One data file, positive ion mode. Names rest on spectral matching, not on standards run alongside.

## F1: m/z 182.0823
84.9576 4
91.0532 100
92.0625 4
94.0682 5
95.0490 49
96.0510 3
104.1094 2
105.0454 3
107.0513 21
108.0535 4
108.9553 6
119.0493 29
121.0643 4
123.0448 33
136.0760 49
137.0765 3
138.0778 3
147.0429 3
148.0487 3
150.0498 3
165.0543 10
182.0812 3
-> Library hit: Tyrosine; C9H11NO3; [M+H]+; NC(Cc1ccc(O)cc1)C(=O)O. Belongs to Organic acids and derivatives / Carboxylic acids and derivatives. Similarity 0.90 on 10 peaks. tR 0.4 min.
Peak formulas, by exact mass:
91.0532: C7H7+ benzyl/tropylium
95.0490: C6H7O+ from *c1ccc(O)cc1
119.0493: C8H7O+ loss of CH5NO2
121.0643: C8H9O+ loss of CH3NO2
123.0448: C7H7O2+ loss of C2H5NO
136.0760: C8H10NO+ tyrosine immonium
147.0429: C9H7O2+ loss of H2O + NH3
165.0543: C9H9O3+ loss of NH3
182.0812: precursor

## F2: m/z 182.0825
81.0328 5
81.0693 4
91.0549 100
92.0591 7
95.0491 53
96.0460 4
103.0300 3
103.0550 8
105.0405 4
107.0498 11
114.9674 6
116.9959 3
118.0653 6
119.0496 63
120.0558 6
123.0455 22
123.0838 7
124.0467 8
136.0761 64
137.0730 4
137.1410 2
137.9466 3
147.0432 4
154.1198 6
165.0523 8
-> Tyrosine, C9H11NO3, [M+H]+, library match (level 2). SMILES NC(Cc1ccc(O)cc1)C(=O)O. Belongs to Organic acids and derivatives > Carboxylic acids and derivatives. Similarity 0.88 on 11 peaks. tR 0.5 min.
Peak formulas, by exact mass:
81.0693: C6H9+
91.0549: C7H7+ benzyl/tropylium
95.0491: C6H7O+ from *c1ccc(O)cc1
103.0550: C8H7+ loss of CH5NO3
107.0498: C7H7O+ hydroxybenzyl
118.0653: C8H8N+ loss of CH2O2 + H2O
119.0496: C8H7O+ loss of CH5NO2
123.0455: C7H7O2+ loss of C2H5NO
136.0761: C8H10NO+ tyrosine immonium
147.0432: C9H7O2+ loss of H2O + NH3

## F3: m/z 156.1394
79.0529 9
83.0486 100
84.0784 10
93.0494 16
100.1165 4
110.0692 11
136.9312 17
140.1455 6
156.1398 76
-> Ion formula C9H18NO+; adduct and structure open. tR 0.5 min.
Peak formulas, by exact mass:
79.0529: C6H7+ loss of C3H11NO
83.0486: C5H7O+ loss of C4H11N
156.1398: precursor

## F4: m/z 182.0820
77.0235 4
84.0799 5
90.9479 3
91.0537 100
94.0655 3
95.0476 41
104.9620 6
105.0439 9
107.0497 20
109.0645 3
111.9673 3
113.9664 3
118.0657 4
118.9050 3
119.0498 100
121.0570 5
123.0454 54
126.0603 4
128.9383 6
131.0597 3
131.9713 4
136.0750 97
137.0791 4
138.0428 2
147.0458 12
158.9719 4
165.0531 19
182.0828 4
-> C9H11NO3, seen as [M+H]+. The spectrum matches Tyrosine, NC(Cc1ccc(O)cc1)C(=O)O (MSI level 2). Class: Organic acids and derivatives > Carboxylic acids and derivatives. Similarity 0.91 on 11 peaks. tR 0.5 min.
Peak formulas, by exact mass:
91.0537: C7H7+ benzyl/tropylium
107.0497: C7H7O+ hydroxybenzyl
109.0645: C7H9O+ from *Cc1ccc(O)cc1
118.0657: C8H8N+ loss of CH2O2 + H2O
119.0498: C8H7O+ loss of CH5NO2
123.0454: C7H7O2+ loss of C2H5NO
136.0750: C8H10NO+ tyrosine immonium
147.0458: C9H7O2+ loss of H2O + NH3
182.0828: precursor

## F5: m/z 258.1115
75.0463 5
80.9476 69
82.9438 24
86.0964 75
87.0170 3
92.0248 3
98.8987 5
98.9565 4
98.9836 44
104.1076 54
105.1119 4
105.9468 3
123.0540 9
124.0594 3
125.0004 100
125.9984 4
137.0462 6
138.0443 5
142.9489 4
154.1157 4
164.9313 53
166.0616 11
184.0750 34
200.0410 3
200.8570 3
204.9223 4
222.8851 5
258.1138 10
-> Ion formula C8H21NO6P+; adduct and structure open. Class: Glycerophospholipids. tR 0.4 min.
Peak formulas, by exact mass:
86.0964: C5H12N+
98.9836: H4O4P+
104.1076: C5H14NO+
166.0616: C5H13NO3P+ loss of C3H8O3
258.1138: precursor

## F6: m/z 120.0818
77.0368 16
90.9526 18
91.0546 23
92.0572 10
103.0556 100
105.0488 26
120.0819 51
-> Ion formula C8H10N+; adduct and structure open. Possibly formed in the source. tR 0.5 min.
Peak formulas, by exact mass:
91.0546: C7H7+ loss of CH3N
103.0556: C8H7+ loss of NH3
120.0819: precursor

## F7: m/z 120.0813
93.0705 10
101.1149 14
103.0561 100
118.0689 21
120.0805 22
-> Ion formula C8H10N+; adduct and structure open. tR 0.5 min.
Peak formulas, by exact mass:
93.0705: C7H9+ loss of HCN
103.0561: C8H7+ loss of NH3
120.0805: precursor

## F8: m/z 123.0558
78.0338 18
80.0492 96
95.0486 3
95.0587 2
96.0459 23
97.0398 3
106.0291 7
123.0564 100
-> Ion formula C6H7N2O+; adduct and structure open. Class: Pyridines and derivatives. tR 0.4 min.
Peak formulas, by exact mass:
78.0338: C5H4N+ loss of CH3NO
80.0492: C5H6N+ loss of HNCO
96.0459: C5H6NO+ loss of HCN
106.0291: C6H4NO+ loss of NH3
123.0564: precursor

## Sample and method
Organism or sample type: Mus musculus
Instrument: maXis
Study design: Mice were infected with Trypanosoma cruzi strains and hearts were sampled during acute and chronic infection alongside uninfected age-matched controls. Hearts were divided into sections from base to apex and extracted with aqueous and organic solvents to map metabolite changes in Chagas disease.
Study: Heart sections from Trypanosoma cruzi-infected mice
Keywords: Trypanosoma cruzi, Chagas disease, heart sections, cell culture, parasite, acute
